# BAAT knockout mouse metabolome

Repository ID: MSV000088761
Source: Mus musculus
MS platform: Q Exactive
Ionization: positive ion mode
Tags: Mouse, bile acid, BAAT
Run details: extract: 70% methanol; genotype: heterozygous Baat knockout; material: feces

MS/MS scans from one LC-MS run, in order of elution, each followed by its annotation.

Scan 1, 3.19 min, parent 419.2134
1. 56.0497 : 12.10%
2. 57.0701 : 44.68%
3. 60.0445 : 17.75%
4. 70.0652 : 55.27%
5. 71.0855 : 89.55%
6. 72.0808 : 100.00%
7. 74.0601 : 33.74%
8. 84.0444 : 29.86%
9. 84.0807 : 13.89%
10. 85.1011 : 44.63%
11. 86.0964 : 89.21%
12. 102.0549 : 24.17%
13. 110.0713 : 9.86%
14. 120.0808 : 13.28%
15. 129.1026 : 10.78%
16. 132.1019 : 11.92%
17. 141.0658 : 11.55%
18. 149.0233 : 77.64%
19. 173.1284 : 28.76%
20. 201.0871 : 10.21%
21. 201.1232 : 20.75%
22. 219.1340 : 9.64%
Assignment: Ion C17H31N4O8+, likely [M+H]+ of C17H30N4O8; structure open. Confidence 0.91.
Peak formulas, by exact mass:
  56.0497: C3H6N+
  57.0701: C4H9+
  60.0445: C2H6NO+
  70.0652: C4H8N+
  71.0855: C5H11+
  72.0808: C4H10N+
  74.0601: C3H8NO+
  84.0444: C4H6NO+
  84.0807: C5H10N+
  85.1011: C6H13+
  86.0964: C5H12N+
  102.0549: C4H8NO2+
  110.0713: C5H8N3+
  120.0808: C8H10N+
  129.1026: C6H13N2O+
  132.1019: C6H14NO2+
  141.0658: C6H9N2O2+
  149.0233: C8H5O3+
  173.1284: C8H17N2O2+
  201.0871: C8H13N2O4+
  201.1232: C9H17N2O3+
  219.1340: C9H19N2O4+

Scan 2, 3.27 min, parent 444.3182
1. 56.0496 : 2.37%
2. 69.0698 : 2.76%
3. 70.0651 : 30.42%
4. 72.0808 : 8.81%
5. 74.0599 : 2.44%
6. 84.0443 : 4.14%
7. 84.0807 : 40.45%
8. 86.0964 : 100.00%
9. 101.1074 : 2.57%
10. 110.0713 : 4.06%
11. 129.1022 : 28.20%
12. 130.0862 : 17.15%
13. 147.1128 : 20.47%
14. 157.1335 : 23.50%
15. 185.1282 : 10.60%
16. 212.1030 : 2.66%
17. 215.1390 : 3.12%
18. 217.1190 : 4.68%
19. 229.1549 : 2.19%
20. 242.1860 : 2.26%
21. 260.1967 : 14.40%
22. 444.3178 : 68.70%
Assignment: Ion C21H42N5O5+, likely [M+H]+ of C21H41N5O5; structure open. Likely class: Polypeptides. Confidence 0.98.
Peak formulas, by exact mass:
  70.0651: C4H8N+
  72.0808: C4H10N+
  84.0443: C4H6NO+
  84.0807: C5H10N+
  86.0964: C5H12N+
  110.0713: C5H8N3+
  129.1022: C6H13N2O+
  130.0862: C6H12NO2+
  147.1128: C6H15N2O2+
  157.1335: C8H17N2O+
  185.1282: C9H17N2O2+
  217.1190: C9H17N2O4+
  260.1967: C12H26N3O3+
  444.3178: C21H42N5O5+ precursor

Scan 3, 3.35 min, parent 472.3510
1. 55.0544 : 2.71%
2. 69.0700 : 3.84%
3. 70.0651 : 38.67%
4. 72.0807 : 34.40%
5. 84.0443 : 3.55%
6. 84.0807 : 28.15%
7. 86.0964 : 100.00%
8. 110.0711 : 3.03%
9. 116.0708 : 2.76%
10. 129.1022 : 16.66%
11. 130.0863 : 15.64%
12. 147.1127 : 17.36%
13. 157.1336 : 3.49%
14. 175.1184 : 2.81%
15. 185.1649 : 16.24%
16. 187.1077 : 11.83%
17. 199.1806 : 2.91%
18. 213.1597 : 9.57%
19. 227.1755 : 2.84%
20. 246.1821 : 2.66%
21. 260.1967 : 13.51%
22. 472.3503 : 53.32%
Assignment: Ion C23H46N5O5+, likely [M+H]+ of C23H45N5O5; structure open. Likely class: Polypeptides. Confidence 0.91.
Peak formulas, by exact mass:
  70.0651: C4H8N+
  72.0807: C4H10N+
  84.0807: C5H10N+
  86.0964: C5H12N+
  129.1022: C6H13N2O+
  130.0863: C6H12NO2+
  147.1127: C6H15N2O2+
  185.1649: C10H21N2O+
  187.1077: C8H15N2O3+
  213.1597: C11H21N2O2+
  260.1967: C12H26N3O3+
  472.3503: C23H46N5O5+ precursor

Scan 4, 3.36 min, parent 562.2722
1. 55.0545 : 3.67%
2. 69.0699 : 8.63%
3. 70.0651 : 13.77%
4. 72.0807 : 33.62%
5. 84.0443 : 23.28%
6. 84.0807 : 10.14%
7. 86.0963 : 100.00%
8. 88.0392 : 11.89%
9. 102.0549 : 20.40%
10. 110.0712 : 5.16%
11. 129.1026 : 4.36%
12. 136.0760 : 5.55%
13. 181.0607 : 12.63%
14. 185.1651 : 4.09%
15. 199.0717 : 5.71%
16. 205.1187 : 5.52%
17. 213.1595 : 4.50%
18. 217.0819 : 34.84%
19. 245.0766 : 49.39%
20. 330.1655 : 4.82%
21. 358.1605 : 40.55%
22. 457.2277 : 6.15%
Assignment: Ion C23H40N5O11+, likely [M+H]+ of C23H39N5O11; structure open. Confidence 0.99.
Peak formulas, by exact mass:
  69.0699: C5H9+
  70.0651: C4H8N+
  72.0807: C4H10N+
  84.0443: C4H6NO+
  84.0807: C5H10N+
  86.0963: C5H12N+
  88.0392: C3H6NO2+
  102.0549: C4H8NO2+
  110.0712: C5H8N3+
  129.1026: C6H13N2O+
  136.0760: C8H10NO+
  181.0607: C8H9N2O3+
  185.1651: C10H21N2O+
  199.0717: C8H11N2O4+
  205.1187: C8H17N2O4+
  213.1595: C11H21N2O2+
  217.0819: C8H13N2O5+
  245.0766: C9H13N2O6+
  330.1655: C14H24N3O6+
  358.1605: C15H24N3O7+
  457.2277: C20H33N4O8+

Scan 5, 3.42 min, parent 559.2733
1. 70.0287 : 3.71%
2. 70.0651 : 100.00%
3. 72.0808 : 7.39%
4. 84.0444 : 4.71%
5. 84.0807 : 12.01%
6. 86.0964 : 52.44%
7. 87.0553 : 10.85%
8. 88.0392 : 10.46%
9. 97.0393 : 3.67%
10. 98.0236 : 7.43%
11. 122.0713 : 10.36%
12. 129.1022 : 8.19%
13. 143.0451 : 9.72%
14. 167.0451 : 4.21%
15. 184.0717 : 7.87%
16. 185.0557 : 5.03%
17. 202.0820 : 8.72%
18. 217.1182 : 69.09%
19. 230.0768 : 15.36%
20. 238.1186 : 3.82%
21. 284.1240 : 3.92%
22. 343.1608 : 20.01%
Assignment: Ion C23H39N6O10+, likely [M+H]+ of C23H38N6O10; structure open. Likely class: Polypeptides. Confidence 0.98.
Peak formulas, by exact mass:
  70.0651: C4H8N+
  72.0808: C4H10N+
  84.0444: C4H6NO+
  84.0807: C5H10N+
  86.0964: C5H12N+
  87.0553: C3H7N2O+
  88.0392: C3H6NO2+
  98.0236: C4H4NO2+
  122.0713: C6H8N3+
  129.1022: C6H13N2O+
  143.0451: C5H7N2O3+
  167.0451: C7H7N2O3+
  184.0717: C7H10N3O3+
  185.0557: C7H9N2O4+
  202.0820: C7H12N3O4+
  217.1182: C9H17N2O4+
  230.0768: C8H12N3O5+

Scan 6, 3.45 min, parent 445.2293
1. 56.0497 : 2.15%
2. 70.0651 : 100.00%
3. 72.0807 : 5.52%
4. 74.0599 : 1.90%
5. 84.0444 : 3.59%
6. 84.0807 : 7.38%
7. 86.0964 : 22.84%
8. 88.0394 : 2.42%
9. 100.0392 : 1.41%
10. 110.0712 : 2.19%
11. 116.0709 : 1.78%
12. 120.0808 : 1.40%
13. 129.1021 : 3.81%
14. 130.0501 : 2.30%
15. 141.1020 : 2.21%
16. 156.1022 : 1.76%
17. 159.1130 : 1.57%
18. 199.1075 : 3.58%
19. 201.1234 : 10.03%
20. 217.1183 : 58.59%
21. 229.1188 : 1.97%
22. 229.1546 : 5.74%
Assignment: Ion C19H33N4O8+, likely [M+H]+ of C19H32N4O8; structure open. Likely class: Polypeptides. Confidence 0.99.
Peak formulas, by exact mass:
  70.0651: C4H8N+
  72.0807: C4H10N+
  84.0807: C5H10N+
  86.0964: C5H12N+
  201.1234: C9H17N2O3+
  217.1183: C9H17N2O4+
  229.1546: C11H21N2O3+

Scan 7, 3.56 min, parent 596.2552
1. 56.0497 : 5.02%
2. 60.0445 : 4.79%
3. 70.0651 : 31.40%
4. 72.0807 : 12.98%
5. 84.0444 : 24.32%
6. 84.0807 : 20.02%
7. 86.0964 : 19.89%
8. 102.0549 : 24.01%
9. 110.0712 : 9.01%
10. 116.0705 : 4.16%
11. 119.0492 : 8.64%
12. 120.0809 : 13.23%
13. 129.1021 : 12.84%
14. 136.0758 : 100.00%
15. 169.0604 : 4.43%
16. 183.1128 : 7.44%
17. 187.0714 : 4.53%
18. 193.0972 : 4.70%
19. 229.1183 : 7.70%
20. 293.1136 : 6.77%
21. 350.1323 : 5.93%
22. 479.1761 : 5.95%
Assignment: Ion C26H38N5O11+, likely [M+H]+ of C26H37N5O11; structure open. Confidence 0.98.
Candidates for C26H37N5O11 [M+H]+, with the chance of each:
  CC(C)C(NC(=O)C(CCC(=O)O)NC(=O)C(Cc1ccc(O)cc1)NC(=O)CNC(=O)C(N)CCC(=O)O)C(=O)O (in silico): 0.10
  something else: 0.90
Peak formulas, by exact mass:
  56.0497: C3H6N+
  60.0445: C2H6NO+
  70.0651: C4H8N+
  72.0807: C4H10N+
  84.0444: C4H6NO+
  84.0807: C5H10N+
  86.0964: C5H12N+
  102.0549: C4H8NO2+
  110.0712: C5H8N3+
  116.0705: C5H10NO2+
  119.0492: C8H7O+
  120.0809: C8H10N+
  129.1021: C6H13N2O+
  136.0758: C8H10NO+
  169.0604: C7H9N2O3+
  183.1128: C9H15N2O2+
  187.0714: C7H11N2O4+
  193.0972: C10H13N2O2+
  229.1183: C10H17N2O4+
  293.1136: C14H17N2O5+
  479.1761: C21H27N4O9+

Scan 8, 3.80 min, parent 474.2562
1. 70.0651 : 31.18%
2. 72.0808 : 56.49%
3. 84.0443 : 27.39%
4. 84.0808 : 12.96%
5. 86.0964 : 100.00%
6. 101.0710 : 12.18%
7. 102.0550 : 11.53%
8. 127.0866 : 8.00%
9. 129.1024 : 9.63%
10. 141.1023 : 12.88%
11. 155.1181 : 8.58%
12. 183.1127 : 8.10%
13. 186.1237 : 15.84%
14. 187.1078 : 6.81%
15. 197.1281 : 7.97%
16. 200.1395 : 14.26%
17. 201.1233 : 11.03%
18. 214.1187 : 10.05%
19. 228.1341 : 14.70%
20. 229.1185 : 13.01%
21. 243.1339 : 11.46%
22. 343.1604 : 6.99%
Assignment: Ion C20H36N5O8+, likely [M+H]+ of C20H35N5O8; structure open. Confidence 0.90.
Peak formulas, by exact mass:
  70.0651: C4H8N+
  72.0808: C4H10N+
  84.0443: C4H6NO+
  84.0808: C5H10N+
  86.0964: C5H12N+
  101.0710: C4H9N2O+
  102.0550: C4H8NO2+
  127.0866: C6H11N2O+
  129.1024: C6H13N2O+
  141.1023: C7H13N2O+
  155.1181: C8H15N2O+
  183.1127: C9H15N2O2+
  186.1237: C8H16N3O2+
  187.1078: C8H15N2O3+
  197.1281: C10H17N2O2+
  200.1395: C9H18N3O2+
  201.1233: C9H17N2O3+
  214.1187: C9H16N3O3+
  228.1341: C10H18N3O3+
  229.1185: C10H17N2O4+
  243.1339: C11H19N2O4+
  343.1604: C14H23N4O6+

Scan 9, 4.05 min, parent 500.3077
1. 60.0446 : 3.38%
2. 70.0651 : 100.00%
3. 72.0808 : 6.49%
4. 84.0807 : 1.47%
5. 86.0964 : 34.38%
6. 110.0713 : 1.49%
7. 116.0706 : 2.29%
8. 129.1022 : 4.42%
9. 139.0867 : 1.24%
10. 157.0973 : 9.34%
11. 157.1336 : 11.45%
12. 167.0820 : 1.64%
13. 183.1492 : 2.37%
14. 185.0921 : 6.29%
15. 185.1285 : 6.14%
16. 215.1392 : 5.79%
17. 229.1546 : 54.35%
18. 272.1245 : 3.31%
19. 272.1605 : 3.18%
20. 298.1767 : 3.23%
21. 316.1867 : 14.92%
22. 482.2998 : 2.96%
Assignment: Ion C23H42N5O7+, likely [M+H]+ of C23H41N5O7; structure open. Likely class: Polypeptides. Confidence 0.97.
Peak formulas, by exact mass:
  70.0651: C4H8N+
  72.0808: C4H10N+
  86.0964: C5H12N+
  129.1022: C6H13N2O+
  157.0973: C7H13N2O2+
  157.1336: C8H17N2O+
  185.0921: C8H13N2O3+
  185.1285: C9H17N2O2+
  215.1392: C10H19N2O3+
  229.1546: C11H21N2O3+
  316.1867: C14H26N3O5+

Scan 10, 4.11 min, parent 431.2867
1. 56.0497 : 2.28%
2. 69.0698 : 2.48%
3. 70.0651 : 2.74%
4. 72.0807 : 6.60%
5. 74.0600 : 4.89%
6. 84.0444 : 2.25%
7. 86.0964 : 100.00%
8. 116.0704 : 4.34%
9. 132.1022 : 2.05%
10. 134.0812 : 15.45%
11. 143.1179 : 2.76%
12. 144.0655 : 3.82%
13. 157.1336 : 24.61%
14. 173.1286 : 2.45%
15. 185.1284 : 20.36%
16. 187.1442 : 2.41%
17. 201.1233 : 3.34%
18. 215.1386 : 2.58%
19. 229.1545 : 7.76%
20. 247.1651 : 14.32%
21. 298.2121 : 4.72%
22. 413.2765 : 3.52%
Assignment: Ion C20H39N4O6+, likely [M+H]+ of C20H38N4O6; structure open. Likely class: Polypeptides. Confidence 0.98.
Peak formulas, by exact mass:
  72.0807: C4H10N+
  74.0600: C3H8NO+
  86.0964: C5H12N+
  116.0704: C5H10NO2+
  134.0812: C5H12NO3+
  157.1336: C8H17N2O+
  185.1284: C9H17N2O2+
  229.1545: C11H21N2O3+
  247.1651: C11H23N2O4+
  298.2121: C15H28N3O3+

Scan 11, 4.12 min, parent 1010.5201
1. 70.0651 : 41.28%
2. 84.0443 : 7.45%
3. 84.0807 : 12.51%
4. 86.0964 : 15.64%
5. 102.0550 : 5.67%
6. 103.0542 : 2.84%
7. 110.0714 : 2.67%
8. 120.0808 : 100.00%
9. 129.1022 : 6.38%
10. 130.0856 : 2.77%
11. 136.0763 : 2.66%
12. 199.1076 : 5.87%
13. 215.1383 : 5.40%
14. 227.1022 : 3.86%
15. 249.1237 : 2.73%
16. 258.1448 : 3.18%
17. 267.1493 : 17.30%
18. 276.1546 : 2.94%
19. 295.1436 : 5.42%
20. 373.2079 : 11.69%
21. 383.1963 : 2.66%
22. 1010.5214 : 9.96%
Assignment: Ion formula C49H72N9O14+; adduct and structure open. Likely class: Carboxylic acids and derivatives. Confidence 0.92.
Peak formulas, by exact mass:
  70.0651: C4H8N+
  84.0443: C4H6NO+
  84.0807: C5H10N+
  86.0964: C5H12N+
  102.0550: C4H8NO2+
  120.0808: C8H10N+
  129.1022: C6H13N2O+
  199.1076: C9H15N2O3+
  215.1383: C10H19N2O3+
  267.1493: C17H19N2O+
  295.1436: C18H19N2O2+
  1010.5214: C49H72N9O14+ precursor

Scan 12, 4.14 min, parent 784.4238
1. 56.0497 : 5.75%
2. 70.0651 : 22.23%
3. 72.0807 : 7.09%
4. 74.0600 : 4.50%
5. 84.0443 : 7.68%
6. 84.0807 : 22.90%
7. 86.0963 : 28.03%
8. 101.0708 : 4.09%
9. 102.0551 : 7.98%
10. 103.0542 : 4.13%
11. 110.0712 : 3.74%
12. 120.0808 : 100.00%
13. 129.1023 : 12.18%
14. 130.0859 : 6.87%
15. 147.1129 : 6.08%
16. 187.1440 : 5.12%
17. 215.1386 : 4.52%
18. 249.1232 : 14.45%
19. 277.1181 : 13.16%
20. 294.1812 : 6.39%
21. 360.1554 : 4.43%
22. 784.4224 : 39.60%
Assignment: Ion formula C39H58N7O10+; adduct and structure open. Likely class: Carboxylic acids and derivatives. Confidence 0.96.
Peak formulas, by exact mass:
  56.0497: C3H6N+
  70.0651: C4H8N+
  72.0807: C4H10N+
  74.0600: C3H8NO+
  84.0443: C4H6NO+
  84.0807: C5H10N+
  86.0963: C5H12N+
  101.0708: C4H9N2O+
  102.0551: C4H8NO2+
  103.0542: C8H7+
  120.0808: C8H10N+
  129.1023: C6H13N2O+
  130.0859: C6H12NO2+
  147.1129: C6H15N2O2+
  187.1440: C9H19N2O2+
  215.1386: C10H19N2O3+
  249.1232: C13H17N2O3+
  277.1181: C14H17N2O4+
  294.1812: C15H24N3O3+
  784.4224: C39H58N7O10+ precursor

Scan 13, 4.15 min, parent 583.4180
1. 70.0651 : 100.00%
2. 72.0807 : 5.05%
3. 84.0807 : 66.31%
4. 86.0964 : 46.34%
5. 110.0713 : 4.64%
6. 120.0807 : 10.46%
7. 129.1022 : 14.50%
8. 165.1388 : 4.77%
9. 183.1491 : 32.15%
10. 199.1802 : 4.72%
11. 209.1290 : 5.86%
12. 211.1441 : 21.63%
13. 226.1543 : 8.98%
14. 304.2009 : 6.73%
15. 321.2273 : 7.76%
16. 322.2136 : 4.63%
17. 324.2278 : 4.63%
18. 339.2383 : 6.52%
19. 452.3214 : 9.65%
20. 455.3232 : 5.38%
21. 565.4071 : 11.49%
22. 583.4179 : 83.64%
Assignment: Ion C29H55N6O6+, likely [M+H]+ of C29H54N6O6; structure open. Confidence 0.96.
Peak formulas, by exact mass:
  70.0651: C4H8N+
  72.0807: C4H10N+
  84.0807: C5H10N+
  86.0964: C5H12N+
  110.0713: C5H8N3+
  120.0807: C8H10N+
  129.1022: C6H13N2O+
  165.1388: C10H17N2+
  183.1491: C10H19N2O+
  199.1802: C11H23N2O+
  209.1290: C11H17N2O2+
  211.1441: C11H19N2O2+
  226.1543: C11H20N3O2+
  324.2278: C17H30N3O3+
  339.2383: C17H31N4O3+
  452.3214: C23H42N5O4+
  455.3232: C23H43N4O5+
  565.4071: C29H53N6O5+
  583.4179: C29H55N6O6+ precursor

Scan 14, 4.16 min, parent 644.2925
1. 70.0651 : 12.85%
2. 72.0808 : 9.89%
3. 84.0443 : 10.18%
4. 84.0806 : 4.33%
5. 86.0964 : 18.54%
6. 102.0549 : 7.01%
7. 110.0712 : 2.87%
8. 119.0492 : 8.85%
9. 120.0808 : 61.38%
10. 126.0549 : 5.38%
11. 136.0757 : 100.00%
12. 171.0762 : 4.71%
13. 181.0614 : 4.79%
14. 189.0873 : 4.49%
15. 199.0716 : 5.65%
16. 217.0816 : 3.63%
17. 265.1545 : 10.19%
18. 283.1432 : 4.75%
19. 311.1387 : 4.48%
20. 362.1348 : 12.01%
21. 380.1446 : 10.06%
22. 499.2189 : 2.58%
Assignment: Ion C31H42N5O10+, likely [M+H]+ of C31H41N5O10; structure open. Likely class: Polypeptides. Confidence 0.99.
Candidates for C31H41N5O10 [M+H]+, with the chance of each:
  CC(C)C(NC(=O)C(Cc1ccccc1)NC(=O)C(Cc1ccc(O)cc1)NC(=O)C(CO)NC(=O)C(N)CCC(=O)O)C(=O)O (in silico): 0.21
  something else: 0.79
Peak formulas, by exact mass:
  70.0651: C4H8N+
  72.0808: C4H10N+
  84.0443: C4H6NO+
  84.0806: C5H10N+
  86.0964: C5H12N+
  102.0549: C4H8NO2+
  119.0492: C8H7O+
  120.0808: C8H10N+
  126.0549: C6H8NO2+
  136.0757: C8H10NO+
  171.0762: C7H11N2O3+
  181.0614: C8H9N2O3+
  189.0873: C7H13N2O4+
  199.0716: C8H11N2O4+
  265.1545: C14H21N2O3+
  283.1432: C17H19N2O2+
  311.1387: C18H19N2O3+
  362.1348: C17H20N3O6+
  380.1446: C17H22N3O7+

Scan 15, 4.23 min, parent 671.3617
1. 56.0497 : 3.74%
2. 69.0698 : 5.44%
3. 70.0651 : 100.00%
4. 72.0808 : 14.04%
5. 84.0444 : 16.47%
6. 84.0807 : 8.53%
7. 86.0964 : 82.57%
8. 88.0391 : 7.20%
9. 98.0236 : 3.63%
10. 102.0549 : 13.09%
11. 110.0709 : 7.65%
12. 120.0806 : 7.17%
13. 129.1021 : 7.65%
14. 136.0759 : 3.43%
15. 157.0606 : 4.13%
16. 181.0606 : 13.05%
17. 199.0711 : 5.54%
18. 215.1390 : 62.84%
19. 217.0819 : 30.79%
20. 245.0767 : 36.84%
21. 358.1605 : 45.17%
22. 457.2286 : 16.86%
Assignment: Ion C30H51N6O11+, likely [M+H]+ of C30H50N6O11; structure open. Likely class: Polypeptides. Confidence 0.92.
Candidates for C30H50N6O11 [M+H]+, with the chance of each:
  CCC(C)C(NC(=O)C(CCC(=O)O)NC(=O)C(N)CC(=O)O)C(=O)NC(C(=O)N1CCCC1C(=O)NC(C(=O)O)C(C)C)C(C)C (in silico): 0.13
  something else: 0.87
Peak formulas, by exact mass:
  69.0698: C5H9+
  70.0651: C4H8N+
  72.0808: C4H10N+
  84.0444: C4H6NO+
  84.0807: C5H10N+
  86.0964: C5H12N+
  88.0391: C3H6NO2+
  102.0549: C4H8NO2+
  110.0709: C5H8N3+
  120.0806: C8H10N+
  129.1021: C6H13N2O+
  157.0606: C6H9N2O3+
  181.0606: C8H9N2O3+
  199.0711: C8H11N2O4+
  215.1390: C10H19N2O3+
  217.0819: C8H13N2O5+
  245.0767: C9H13N2O6+
  358.1605: C15H24N3O7+
  457.2286: C20H33N4O8+

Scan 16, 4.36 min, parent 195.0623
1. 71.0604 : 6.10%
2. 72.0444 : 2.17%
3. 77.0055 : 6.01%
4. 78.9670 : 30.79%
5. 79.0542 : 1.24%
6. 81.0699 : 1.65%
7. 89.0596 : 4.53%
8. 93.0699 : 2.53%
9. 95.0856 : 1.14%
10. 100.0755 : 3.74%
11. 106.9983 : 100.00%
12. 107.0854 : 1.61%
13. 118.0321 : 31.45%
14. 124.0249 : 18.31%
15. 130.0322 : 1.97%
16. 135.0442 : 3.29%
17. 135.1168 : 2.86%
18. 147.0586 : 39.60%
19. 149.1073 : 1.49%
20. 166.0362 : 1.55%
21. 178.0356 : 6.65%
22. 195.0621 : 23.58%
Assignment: Ion C6H15N2OS2+, likely [M+H]+ of C6H14N2OS2; structure open. Confidence 0.99.
Peak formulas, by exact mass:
  71.0604: C3H7N2+
  77.0055: C2H5OS+
  78.9670: CH3S2+
  106.9983: C3H7S2+
  118.0321: C4H8NOS+
  124.0249: C3H10NS2+
  147.0586: C5H11N2OS+
  178.0356: C6H12NOS2+
  195.0621: C6H15N2OS2+ precursor

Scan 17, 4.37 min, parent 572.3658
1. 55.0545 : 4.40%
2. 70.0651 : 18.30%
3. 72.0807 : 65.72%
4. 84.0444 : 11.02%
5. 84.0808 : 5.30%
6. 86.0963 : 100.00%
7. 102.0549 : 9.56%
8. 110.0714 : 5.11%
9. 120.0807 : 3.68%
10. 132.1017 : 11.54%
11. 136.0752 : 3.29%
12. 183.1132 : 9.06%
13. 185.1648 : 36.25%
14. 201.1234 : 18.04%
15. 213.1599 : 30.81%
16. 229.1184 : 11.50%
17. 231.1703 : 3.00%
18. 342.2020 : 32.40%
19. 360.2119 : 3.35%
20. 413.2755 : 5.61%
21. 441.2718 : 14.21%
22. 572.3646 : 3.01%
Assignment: Ion C27H50N5O8+, likely [M+H]+ of C27H49N5O8; structure open. Likely class: Carboxylic acids and derivatives. Confidence 0.94.
Peak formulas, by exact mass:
  55.0545: C4H7+
  70.0651: C4H8N+
  72.0807: C4H10N+
  84.0444: C4H6NO+
  84.0808: C5H10N+
  86.0963: C5H12N+
  102.0549: C4H8NO2+
  110.0714: C5H8N3+
  132.1017: C6H14NO2+
  183.1132: C9H15N2O2+
  185.1648: C10H21N2O+
  201.1234: C9H17N2O3+
  213.1599: C11H21N2O2+
  229.1184: C10H17N2O4+
  342.2020: C16H28N3O5+
  413.2755: C20H37N4O5+
  441.2718: C21H37N4O6+
  572.3646: C27H50N5O8+ precursor

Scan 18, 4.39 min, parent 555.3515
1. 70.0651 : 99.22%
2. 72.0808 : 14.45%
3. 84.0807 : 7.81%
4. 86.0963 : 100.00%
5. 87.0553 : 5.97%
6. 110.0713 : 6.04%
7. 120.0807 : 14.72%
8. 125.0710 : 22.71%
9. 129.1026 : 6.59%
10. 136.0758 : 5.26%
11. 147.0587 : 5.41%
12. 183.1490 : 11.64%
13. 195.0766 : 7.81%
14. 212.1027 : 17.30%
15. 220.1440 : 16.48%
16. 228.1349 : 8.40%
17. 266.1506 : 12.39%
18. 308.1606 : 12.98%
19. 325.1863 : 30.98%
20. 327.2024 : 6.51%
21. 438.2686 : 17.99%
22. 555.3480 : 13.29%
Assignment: Ion C26H47N6O7+, likely [M+H]+ of C26H46N6O7; structure open. Confidence 0.93.
Peak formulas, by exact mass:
  70.0651: C4H8N+
  72.0808: C4H10N+
  84.0807: C5H10N+
  86.0963: C5H12N+
  87.0553: C3H7N2O+
  110.0713: C5H8N3+
  120.0807: C8H10N+
  125.0710: C6H9N2O+
  129.1026: C6H13N2O+
  136.0758: C8H10NO+
  183.1490: C10H19N2O+
  195.0766: C9H11N2O3+
  212.1027: C9H14N3O3+
  220.1440: C12H18N3O+
  228.1349: C10H18N3O3+
  266.1506: C13H20N3O3+
  308.1606: C15H22N3O4+
  325.1863: C15H25N4O4+
  327.2024: C15H27N4O4+
  555.3480: C26H47N6O7+ precursor

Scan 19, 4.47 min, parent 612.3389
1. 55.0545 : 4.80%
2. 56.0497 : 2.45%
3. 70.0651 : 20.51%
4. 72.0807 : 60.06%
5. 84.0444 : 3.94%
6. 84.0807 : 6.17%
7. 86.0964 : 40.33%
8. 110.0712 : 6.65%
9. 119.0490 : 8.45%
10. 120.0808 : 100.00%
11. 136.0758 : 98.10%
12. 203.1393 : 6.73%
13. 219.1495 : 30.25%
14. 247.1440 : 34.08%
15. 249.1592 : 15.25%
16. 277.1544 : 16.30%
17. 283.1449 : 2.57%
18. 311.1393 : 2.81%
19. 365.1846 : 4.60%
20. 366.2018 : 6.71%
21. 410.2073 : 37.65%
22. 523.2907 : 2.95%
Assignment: Ion C32H46N5O7+, likely [M+H]+ of C32H45N5O7; structure open. Likely class: Polypeptides. Confidence 1.00.
Peak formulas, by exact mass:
  55.0545: C4H7+
  70.0651: C4H8N+
  72.0807: C4H10N+
  84.0807: C5H10N+
  86.0964: C5H12N+
  110.0712: C5H8N3+
  119.0490: C8H7O+
  120.0808: C8H10N+
  136.0758: C8H10NO+
  203.1393: C9H19N2O3+
  219.1495: C13H19N2O+
  247.1440: C14H19N2O2+
  249.1592: C14H21N2O2+
  277.1544: C15H21N2O3+
  366.2018: C18H28N3O5+
  410.2073: C23H28N3O4+

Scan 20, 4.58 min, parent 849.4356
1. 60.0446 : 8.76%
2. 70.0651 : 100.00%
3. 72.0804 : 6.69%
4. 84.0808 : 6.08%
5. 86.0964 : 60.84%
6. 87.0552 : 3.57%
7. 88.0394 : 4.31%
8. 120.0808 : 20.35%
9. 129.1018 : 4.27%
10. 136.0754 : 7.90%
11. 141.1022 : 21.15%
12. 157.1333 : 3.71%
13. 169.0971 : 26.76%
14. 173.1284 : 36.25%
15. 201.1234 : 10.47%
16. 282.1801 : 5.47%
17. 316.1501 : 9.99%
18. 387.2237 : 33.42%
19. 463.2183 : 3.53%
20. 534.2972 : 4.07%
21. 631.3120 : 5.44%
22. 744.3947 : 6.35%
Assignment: Ion C39H61N8O13+, likely [M+H]+ of C39H60N8O13; structure open. Likely class: Polypeptides. Confidence 0.92.
Peak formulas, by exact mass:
  60.0446: C2H6NO+
  70.0651: C4H8N+
  72.0804: C4H10N+
  84.0808: C5H10N+
  86.0964: C5H12N+
  88.0394: C3H6NO2+
  120.0808: C8H10N+
  129.1018: C6H13N2O+
  136.0754: C8H10NO+
  141.1022: C7H13N2O+
  169.0971: C8H13N2O2+
  173.1284: C8H17N2O2+
  201.1234: C9H17N2O3+
  316.1501: C13H22N3O6+
  744.3947: C36H54N7O10+

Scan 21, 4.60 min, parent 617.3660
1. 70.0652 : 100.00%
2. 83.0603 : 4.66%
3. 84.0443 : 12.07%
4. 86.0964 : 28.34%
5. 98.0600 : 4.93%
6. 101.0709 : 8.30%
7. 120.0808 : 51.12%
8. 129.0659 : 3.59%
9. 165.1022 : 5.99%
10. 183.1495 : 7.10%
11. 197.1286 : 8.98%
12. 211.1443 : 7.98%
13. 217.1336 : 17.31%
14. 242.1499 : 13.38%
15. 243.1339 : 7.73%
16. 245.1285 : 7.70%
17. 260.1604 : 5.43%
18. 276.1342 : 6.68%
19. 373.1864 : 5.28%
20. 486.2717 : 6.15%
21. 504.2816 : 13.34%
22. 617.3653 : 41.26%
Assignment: Ion C31H49N6O7+, likely [M+H]+ of C31H48N6O7; structure open. Likely class: Polypeptides. Confidence 0.99.
Peak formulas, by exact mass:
  70.0652: C4H8N+
  83.0603: C4H7N2+
  84.0443: C4H6NO+
  86.0964: C5H12N+
  98.0600: C5H8NO+
  101.0709: C4H9N2O+
  120.0808: C8H10N+
  165.1022: C9H13N2O+
  183.1495: C10H19N2O+
  197.1286: C10H17N2O2+
  211.1443: C11H19N2O2+
  217.1336: C13H17N2O+
  242.1499: C11H20N3O3+
  243.1339: C11H19N2O4+
  245.1285: C14H17N2O2+
  260.1604: C11H22N3O4+
  276.1342: C14H18N3O3+
  373.1864: C19H25N4O4+
  486.2717: C25H36N5O5+
  504.2816: C25H38N5O6+
  617.3653: C31H49N6O7+ precursor

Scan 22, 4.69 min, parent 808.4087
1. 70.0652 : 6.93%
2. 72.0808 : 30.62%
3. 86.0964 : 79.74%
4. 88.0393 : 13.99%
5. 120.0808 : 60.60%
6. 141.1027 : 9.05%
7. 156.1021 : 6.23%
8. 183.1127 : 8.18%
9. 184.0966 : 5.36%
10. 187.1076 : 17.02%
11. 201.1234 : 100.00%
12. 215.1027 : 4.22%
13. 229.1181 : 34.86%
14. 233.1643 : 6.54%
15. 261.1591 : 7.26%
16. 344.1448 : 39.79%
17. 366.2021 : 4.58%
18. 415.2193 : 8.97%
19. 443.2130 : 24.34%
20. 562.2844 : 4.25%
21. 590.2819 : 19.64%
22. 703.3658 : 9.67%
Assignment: Ion C37H58N7O13+, likely [M+H]+ of C37H57N7O13; structure open. Likely class: Polypeptides. Confidence 0.98.
Peak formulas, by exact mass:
  70.0652: C4H8N+
  72.0808: C4H10N+
  86.0964: C5H12N+
  88.0393: C3H6NO2+
  120.0808: C8H10N+
  141.1027: C7H13N2O+
  156.1021: C8H14NO2+
  183.1127: C9H15N2O2+
  184.0966: C9H14NO3+
  187.1076: C8H15N2O3+
  201.1234: C9H17N2O3+
  215.1027: C9H15N2O4+
  229.1181: C10H17N2O4+
  233.1643: C14H21N2O+
  261.1591: C15H21N2O2+
  344.1448: C14H22N3O7+
  366.2021: C18H28N3O5+
  415.2193: C18H31N4O7+
  703.3658: C34H51N6O10+

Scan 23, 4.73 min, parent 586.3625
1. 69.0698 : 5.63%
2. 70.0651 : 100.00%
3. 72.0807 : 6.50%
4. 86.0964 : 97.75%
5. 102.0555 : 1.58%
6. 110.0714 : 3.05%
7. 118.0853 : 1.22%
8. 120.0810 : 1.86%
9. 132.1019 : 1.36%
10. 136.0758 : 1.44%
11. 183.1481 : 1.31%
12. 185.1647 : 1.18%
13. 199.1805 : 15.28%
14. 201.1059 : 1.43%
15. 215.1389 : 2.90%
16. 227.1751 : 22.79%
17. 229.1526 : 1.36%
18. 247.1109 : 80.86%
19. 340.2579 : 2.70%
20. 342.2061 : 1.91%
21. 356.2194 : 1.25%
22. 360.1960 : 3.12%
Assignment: Ion C28H52N5O6S+, likely [M+H]+ of C28H51N5O6S; structure open. Likely class: Polypeptides. Confidence 0.99.
Peak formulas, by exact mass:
  69.0698: C5H9+
  70.0651: C4H8N+
  72.0807: C4H10N+
  86.0964: C5H12N+
  199.1805: C11H23N2O+
  227.1751: C12H23N2O2+

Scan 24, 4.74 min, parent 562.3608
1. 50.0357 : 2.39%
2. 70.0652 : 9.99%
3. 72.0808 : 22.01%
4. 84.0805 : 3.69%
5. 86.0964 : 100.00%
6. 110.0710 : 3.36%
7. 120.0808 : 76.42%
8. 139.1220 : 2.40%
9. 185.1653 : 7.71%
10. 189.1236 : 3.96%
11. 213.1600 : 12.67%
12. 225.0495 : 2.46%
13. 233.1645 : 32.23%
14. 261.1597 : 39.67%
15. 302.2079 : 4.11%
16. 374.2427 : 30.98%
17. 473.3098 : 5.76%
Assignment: Ion C29H48N5O6+, likely [M+H]+ of C29H47N5O6; structure open. Confidence 1.00.
Peak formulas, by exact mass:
  70.0652: C4H8N+
  72.0808: C4H10N+
  86.0964: C5H12N+
  120.0808: C8H10N+
  185.1653: C10H21N2O+
  213.1600: C11H21N2O2+
  233.1645: C14H21N2O+
  261.1597: C15H21N2O2+
  302.2079: C14H28N3O4+
  374.2427: C21H32N3O3+

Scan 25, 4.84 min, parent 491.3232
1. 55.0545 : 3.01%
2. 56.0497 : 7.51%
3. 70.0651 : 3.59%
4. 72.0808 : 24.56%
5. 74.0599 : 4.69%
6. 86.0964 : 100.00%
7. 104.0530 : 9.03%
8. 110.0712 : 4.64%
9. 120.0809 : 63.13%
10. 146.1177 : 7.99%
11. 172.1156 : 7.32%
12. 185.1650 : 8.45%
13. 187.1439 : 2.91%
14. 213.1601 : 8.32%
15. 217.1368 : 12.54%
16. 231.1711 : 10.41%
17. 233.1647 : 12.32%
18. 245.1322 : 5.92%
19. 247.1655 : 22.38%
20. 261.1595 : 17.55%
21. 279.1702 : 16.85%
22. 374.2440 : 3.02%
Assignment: Ion C26H43N4O5+, likely [M+H]+ of C26H42N4O5; structure open. Confidence 0.98.
Peak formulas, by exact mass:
  56.0497: C3H6N+
  72.0808: C4H10N+
  74.0599: C3H8NO+
  86.0964: C5H12N+
  110.0712: C5H8N3+
  120.0809: C8H10N+
  146.1177: C7H16NO2+
  185.1650: C10H21N2O+
  213.1601: C11H21N2O2+
  231.1711: C11H23N2O3+
  233.1647: C14H21N2O+
  245.1322: C19H17+
  247.1655: C11H23N2O4+
  261.1595: C15H21N2O2+
  279.1702: C15H23N2O3+
